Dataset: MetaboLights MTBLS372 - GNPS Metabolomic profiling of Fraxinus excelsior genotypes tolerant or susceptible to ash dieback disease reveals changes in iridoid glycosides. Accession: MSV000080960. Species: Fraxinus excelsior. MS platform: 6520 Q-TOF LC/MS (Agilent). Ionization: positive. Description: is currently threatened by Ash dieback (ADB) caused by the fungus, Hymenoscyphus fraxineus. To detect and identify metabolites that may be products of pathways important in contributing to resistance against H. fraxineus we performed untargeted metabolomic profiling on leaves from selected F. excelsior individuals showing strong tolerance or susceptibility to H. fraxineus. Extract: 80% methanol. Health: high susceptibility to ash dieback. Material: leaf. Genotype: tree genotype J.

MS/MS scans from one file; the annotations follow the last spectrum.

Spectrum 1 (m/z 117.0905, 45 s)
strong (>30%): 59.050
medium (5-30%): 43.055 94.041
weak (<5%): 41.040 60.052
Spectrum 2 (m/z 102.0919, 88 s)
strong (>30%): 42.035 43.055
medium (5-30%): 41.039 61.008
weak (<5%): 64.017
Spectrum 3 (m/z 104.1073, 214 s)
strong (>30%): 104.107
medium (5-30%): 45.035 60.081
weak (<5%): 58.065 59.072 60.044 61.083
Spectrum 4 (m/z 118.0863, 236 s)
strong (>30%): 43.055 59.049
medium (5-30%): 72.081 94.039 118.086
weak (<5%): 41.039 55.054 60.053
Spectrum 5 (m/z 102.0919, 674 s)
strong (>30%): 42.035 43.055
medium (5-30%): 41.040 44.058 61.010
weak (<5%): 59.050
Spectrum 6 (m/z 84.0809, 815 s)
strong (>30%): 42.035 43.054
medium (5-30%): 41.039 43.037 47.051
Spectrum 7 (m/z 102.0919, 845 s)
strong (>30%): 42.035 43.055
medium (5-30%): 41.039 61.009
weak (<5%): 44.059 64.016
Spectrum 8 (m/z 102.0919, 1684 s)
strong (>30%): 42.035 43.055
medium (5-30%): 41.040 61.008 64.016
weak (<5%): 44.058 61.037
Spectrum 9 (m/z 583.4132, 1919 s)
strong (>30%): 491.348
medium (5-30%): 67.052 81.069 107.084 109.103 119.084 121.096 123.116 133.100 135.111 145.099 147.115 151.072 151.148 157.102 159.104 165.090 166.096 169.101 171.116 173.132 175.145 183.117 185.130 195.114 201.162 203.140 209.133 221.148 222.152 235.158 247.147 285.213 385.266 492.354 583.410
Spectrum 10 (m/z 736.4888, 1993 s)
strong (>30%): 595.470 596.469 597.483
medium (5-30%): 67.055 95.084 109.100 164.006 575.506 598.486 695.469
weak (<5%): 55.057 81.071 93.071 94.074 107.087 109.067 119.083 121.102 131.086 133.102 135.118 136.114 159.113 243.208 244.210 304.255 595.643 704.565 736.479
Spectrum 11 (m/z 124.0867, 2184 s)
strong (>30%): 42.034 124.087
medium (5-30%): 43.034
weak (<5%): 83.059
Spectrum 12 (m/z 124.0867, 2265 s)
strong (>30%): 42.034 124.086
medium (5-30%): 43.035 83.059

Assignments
1 (117.0905): Composition C6H13O2+; not identified further. (p = 1.00)
2 (102.0919): Composition C5H12NO+; not identified further. Another ion of the same compound would help confirm this.
3 (104.1073): Level 2: Choline | C5H14NO | [M]+ | C[N+](C)(C)CCO. Belongs to Organic nitrogen compounds / Organonitrogen compounds.
4 (118.0863): Composition C5H12NO2+; not identified further. Class: Carboxylic acids and derivatives.
5 (102.0919): Composition C5H12NO+; not identified further. Another ion of the same compound would help confirm this. (p = 0.96)
6 (84.0809): Composition C5H10N+; not identified further. Class: Organonitrogen compounds.
7 (102.0919): Composition C5H12NO+; not identified further. Another ion of the same compound would help confirm this. (p = 0.96)
8 (102.0919): Composition C5H12NO+; not identified further. Another ion of the same compound would help confirm this. (p = 0.95)
9 (583.4132): Composition C40H55O3+; not identified further. Class: Prenol lipids.
Possible structures for C40H56O4 [M+H-H2O]+ (probability): violaxanthin, CC(C=CC=C(C)C=CC12OC1(C)CC(O)CC2(C)C)=CC=CC=C(C)C=CC=C(C)C=CC12OC1(C)CC(O)CC2(C)C, p=0.22; 9'-cis-neoxanthin, CC(C=C=C1C(C)(C)CC(O)CC1(C)O)=CC=CC(C)=CC=CC=C(C)C=CC=C(C)C=CC12OC1(C)CC(O)CC2(C)C, p=0.08; something else, p=0.70
10 (736.4888): Fragment formulas: 597.483 C39H65O4+, 95.084 C7H11+. [M+H]+ of PE 36:6, C41H70NO8P (rule-based lipid annotation). Sum composition; the individual chains are not resolved.
11 (124.0867): Ion C6H10N3+, likely [M+H]+ of C6H9N3; structure open.
Possible structures for C6H9N3 [M+H]+ (probability): 2,4,6-trimethyl-1,3,5-triazine, Cc1nc(C)nc(C)n1, p=0.25; 3,3'-Iminobispropanenitrile, N#CCCNCCC#N, p=0.10; 2,5-dimethylpyrimidin-4-amine, Cc1ncc(C)c(N)n1, p=0.03; something else, p=0.62
12 (124.0867): Ion C6H10N3+, likely [M+H]+ of C6H9N3; structure open. (p = 0.91).
Possible structures for C6H9N3 [M+H]+ (probability): 2,4,6-trimethyl-1,3,5-triazine, Cc1nc(C)nc(C)n1, p=0.25; 3,3'-Iminobispropanenitrile, N#CCCNCCC#N, p=0.10; 2,5-dimethylpyrimidin-4-amine, Cc1ncc(C)c(N)n1, p=0.03; something else, p=0.62
